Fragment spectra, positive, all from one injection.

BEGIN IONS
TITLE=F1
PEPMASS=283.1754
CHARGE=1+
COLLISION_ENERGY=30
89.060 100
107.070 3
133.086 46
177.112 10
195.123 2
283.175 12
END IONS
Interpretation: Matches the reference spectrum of Hexaethylene glycol. Formula C12H26O7, ion [M+H]+, structure C(COCCOCCOCCO)OCCOCCO. Belongs to Organic oxygen compounds / Organooxygen compounds. RT 1.4 min.
Peaks: 283.175 precursor; 195.123 C8H19O5+ (piece *OCCOCCOCCOCCO); 177.112 C8H17O4+ (piece *CCOCCOCCOCCO); 133.086 C6H13O3+ (piece *CCOCCOCCO); 89.060 C4H9O2+ (piece *CCOCCO)

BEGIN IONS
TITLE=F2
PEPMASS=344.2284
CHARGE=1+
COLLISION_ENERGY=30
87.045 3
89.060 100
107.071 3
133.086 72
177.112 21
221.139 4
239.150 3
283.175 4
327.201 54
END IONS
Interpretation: C14H30O8, seen as [M+NH4]+; assigned to heptaethylene glycol, OCCOCCOCCOCCOCCOCCOCCO. Class: Organooxygen compounds. Estimated probability 0.96. RT 1.4 min.
Peaks: 327.201 C14H31O8+ (loss of NH3); 177.112 C8H17O4+ (piece *CCOCCOCCOCCO); 133.086 C6H13O3+ (piece *CCOCCOCCO); 89.060 C4H9O2+ (piece *CCOCCO)
Structure candidates for C14H30O8 [M+NH4]+, most likely first: heptaethylene glycol, OCCOCCOCCOCCOCCOCCOCCO: 0.96; none of these: 0.04

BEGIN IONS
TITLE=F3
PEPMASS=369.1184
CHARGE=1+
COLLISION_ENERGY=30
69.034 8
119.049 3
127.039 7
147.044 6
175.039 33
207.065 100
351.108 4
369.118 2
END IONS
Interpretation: Ion formula C17H21O9+; adduct and structure open. Class: Cinnamic acids and derivatives. Estimated probability 1.00. RT 1.5 min.
Peaks: 369.118 precursor; 351.108 C17H19O8+ (loss of H2O); 207.065 C11H11O4+; 175.039 C10H7O3+; 147.044 C9H7O2+; 127.039 C6H7O3+; 69.034 C4H5O+

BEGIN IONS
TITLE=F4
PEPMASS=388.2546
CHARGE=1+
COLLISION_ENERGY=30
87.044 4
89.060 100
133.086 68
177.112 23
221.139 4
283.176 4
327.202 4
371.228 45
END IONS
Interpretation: C16H34O9, seen as [M+NH4]+; assigned to Octaethylene glycol, OCCOCCOCCOCCOCCOCCOCCOCCO. Class: Organooxygen compounds. Estimated probability 0.92. RT 1.5 min.
Peaks: 371.228 C16H35O9+ (loss of NH3); 283.176 C12H27O7+ (piece *OCCOCCOCCOCCOCCOCCO); 177.112 C8H17O4+ (piece *CCOCCOCCOCCO); 133.086 C6H13O3+ (piece *CCOCCOCCO); 89.060 C4H9O2+ (piece *CCOCCO)
Structure candidates for C16H34O9 [M+NH4]+, most likely first: Octaethylene glycol, OCCOCCOCCOCCOCCOCCOCCOCCO: 0.92; none of these: 0.08

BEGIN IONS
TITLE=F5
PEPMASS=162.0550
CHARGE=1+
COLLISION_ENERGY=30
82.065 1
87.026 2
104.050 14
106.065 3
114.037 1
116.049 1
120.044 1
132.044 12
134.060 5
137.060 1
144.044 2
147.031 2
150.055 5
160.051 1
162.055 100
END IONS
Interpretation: Ion formula C9H8NO2+; adduct and structure open. Estimated probability 0.99. RT 1.5 min.
Peaks: 147.031 C8H5NO2+•; 144.044 C9H6NO+ (loss of H2O); 134.060 C8H8NO+ (loss of CO); 132.044 C8H6NO+ (loss of CH2O); 116.049 C8H6N+ (loss of CH2O2); 106.065 C7H8N+ (loss of C2O2); 104.050 C7H6N+ (loss of C2H2O2)

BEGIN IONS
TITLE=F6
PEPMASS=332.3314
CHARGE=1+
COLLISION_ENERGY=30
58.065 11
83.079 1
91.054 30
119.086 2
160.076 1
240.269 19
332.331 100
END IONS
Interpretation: Ion formula C23H42N+; adduct and structure open. Class: Benzene and substituted derivatives. Estimated probability 1.00. RT 1.5 min.
Peaks: 332.331 precursor; 240.269 C16H34N+ (loss of C7H8); 119.086 C9H11+; 91.054 C7H7+; 58.065 C3H8N+

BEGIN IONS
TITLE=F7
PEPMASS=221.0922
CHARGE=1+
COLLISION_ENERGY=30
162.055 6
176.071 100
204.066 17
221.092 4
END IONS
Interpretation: C11H13N2O3+; most likely C11H12N2O3 as [M+H]+. No structure assigned. Estimated probability 0.98. RT 1.5 min.
Peaks: 221.092 precursor; 204.066 C11H10NO3+ (loss of NH3); 176.071 C10H10NO2+ (loss of CH3NO); 162.055 C9H8NO2+ (loss of C2H5NO)
Structure candidates for C11H12N2O3 [M+H]+, most likely first: 5-hydroxy-l-tryptophan, NC(Cc1c[nH]c2ccc(O)cc12)C(=O)O: 0.24; 2-(5-methoxy-2-oxo-1,3-dihydroindol-3-yl)acetamide, COc1ccc2c(c1)C(CC(N)=O)C(=O)N2: 0.05; 2-(6-hydroxy-5-methoxy-1H-indol-3-yl)acetamide, COc1cc2c(CC(N)=O)c[nH]c2cc1O: 0.05; none of these: 0.66

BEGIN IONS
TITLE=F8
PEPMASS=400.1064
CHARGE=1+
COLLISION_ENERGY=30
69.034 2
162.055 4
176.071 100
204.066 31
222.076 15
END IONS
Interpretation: Tentative composition C17H22NO8S+. Estimated probability 0.51. RT 1.5 min.
Peaks: 222.076 C11H12NO4+; 204.066 C11H10NO3+; 176.071 C10H10NO2+

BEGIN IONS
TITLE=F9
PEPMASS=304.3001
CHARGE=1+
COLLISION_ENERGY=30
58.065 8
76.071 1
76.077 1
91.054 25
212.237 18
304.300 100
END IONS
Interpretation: Ion formula C21H38N+; adduct and structure open. Class: Benzene and substituted derivatives. Estimated probability 1.00. RT 1.5 min.
Peaks: 304.300 precursor; 212.237 C14H30N+ (loss of C7H8); 91.054 C7H7+; 58.065 C3H8N+

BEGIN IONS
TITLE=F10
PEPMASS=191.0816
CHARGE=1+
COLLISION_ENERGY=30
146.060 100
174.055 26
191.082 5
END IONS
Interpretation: Ion formula C10H11N2O2+; adduct and structure open. Class: Indoles and derivatives. Estimated probability 1.00. RT 1.5 min.
Peaks: 191.082 precursor; 174.055 C10H8NO2+ (loss of NH3); 146.060 C9H8NO+ (loss of CH3NO)

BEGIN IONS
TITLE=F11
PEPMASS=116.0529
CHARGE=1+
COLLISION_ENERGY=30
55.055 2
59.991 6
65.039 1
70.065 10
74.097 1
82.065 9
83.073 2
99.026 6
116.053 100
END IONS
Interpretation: Ion formula C5H10NS+; adduct and structure open. Estimated probability 1.00. RT 1.5 min.
Peaks: 116.053 precursor; 99.026 C5H7S+ (loss of NH3); 82.065 C5H8N+ (loss of H2S); 70.065 C4H8N+ (loss of CH2S); 65.039 C5H5+ (loss of H5NS); 59.991 CH2NS+ (loss of C4H8); 55.055 C4H7+ (loss of CH3NS)

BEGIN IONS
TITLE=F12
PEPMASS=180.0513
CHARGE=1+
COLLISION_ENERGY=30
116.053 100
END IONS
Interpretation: C6H14NOS2+; most likely C6H13NOS2 as [M+H]+. No structure assigned. Estimated probability 0.99. RT 1.5 min.
Peaks: 116.053 C5H10NS+ (loss of CH4OS)

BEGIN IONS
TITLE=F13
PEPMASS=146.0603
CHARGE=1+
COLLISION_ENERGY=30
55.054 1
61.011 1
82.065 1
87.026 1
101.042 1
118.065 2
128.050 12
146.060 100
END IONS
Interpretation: Ion formula C9H8NO+; adduct and structure open. Estimated probability 1.00. RT 1.5 min.
Peaks: 146.060 precursor; 128.050 C9H6N+ (loss of H2O); 118.065 C8H8N+ (loss of CO)

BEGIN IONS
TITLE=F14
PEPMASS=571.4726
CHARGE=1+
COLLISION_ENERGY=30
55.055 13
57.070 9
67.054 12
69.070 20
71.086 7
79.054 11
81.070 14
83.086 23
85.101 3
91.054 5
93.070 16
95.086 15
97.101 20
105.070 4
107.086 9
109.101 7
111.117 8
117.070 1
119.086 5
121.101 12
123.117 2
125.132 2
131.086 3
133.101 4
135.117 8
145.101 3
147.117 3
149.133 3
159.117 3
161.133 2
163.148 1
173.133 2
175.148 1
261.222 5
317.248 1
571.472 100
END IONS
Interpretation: Ion formula C37H63O4+; adduct and structure open. Class: Glycerolipids. Estimated probability 0.99. RT 1.5 min.
Peaks: 571.472 precursor; 317.248 C21H33O2+; 261.222 C18H29O+; 175.148 C13H19+; 173.133 C13H17+; 163.148 C12H19+; 161.133 C12H17+; 159.117 C12H15+; 149.133 C11H17+; 147.117 C11H15+; 145.101 C11H13+; 135.117 C10H15+; 133.101 C10H13+; 131.086 C10H11+; 125.132 C9H17+; 123.117 C9H15+; 121.101 C9H13+; 119.086 C9H11+; 117.070 C9H9+; 111.117 C8H15+; 109.101 C8H13+; 107.086 C8H11+; 105.070 C8H9+; 97.101 C7H13+; 95.086 C7H11+; 93.070 C7H9+; 91.054 C7H7+; 85.101 C6H13+; 83.086 C6H11+; 81.070 C6H9+; 79.054 C6H7+; 71.086 C5H11+; 69.070 C5H9+; 67.054 C5H7+; 57.070 C4H9+; 55.055 C4H7+

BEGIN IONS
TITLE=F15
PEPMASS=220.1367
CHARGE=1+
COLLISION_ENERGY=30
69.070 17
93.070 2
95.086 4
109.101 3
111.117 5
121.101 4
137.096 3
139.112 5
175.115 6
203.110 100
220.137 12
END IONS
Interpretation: Ion formula C10H22NO2S+; adduct and structure open. Estimated probability 0.94. RT 1.6 min.
Peaks: 220.137 precursor; 203.110 C10H19O2S+ (loss of NH3); 175.115 C9H19OS+ (loss of CH3NO); 139.112 C9H15O+ (loss of CH7NOS); 111.117 C8H15+; 95.086 C7H11+; 69.070 C5H9+

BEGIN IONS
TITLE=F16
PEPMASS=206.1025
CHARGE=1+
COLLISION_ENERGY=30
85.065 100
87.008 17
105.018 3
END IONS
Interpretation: C8H16NO5+; most likely C8H12O5 as [M+NH4]+. No structure assigned. Estimated probability 0.94. RT 1.6 min.
Peaks: 87.008 C3H3O3+; 85.065 C5H9O+

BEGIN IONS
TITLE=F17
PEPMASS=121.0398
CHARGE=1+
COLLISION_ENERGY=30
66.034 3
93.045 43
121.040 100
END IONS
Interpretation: Ion formula C6H5N2O+; adduct and structure open. Estimated probability 1.00. RT 1.7 min.
Peaks: 121.040 precursor; 93.045 C5H5N2+ (loss of CO); 66.034 C4H4N+ (loss of C2HNO)
Structure candidates for C6H4N2O [M+H]+, most likely first: 2-formylpyrrole-1-carbonitrile, N#Cn1cccc1C=O: 0.04; pyrrolo[1,2-a]imidazol-5-one, O=C1C=Cc2nccn21: 0.04; 5-formyl-1H-pyrrole-2-carbonitrile, N#Cc1ccc(C=O)[nH]1: 0.04; none of these: 0.88

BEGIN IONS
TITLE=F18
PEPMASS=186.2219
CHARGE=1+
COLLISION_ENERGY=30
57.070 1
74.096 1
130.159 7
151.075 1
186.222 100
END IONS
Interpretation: Ion formula C12H28N+; adduct and structure open. Class: Organonitrogen compounds. Estimated probability 1.00. RT 1.7 min.
Peaks: 186.222 precursor; 130.159 C8H20N+ (loss of C4H8); 74.096 C4H12N+; 57.070 C4H9+

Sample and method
Sample origin: Arabidopsis thaliana
Instrument: Thermo Q Exactive HF hybrid Orbitrap
Sample: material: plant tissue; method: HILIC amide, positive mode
Title: Arabidopsis Nit1 knockout metabolomics
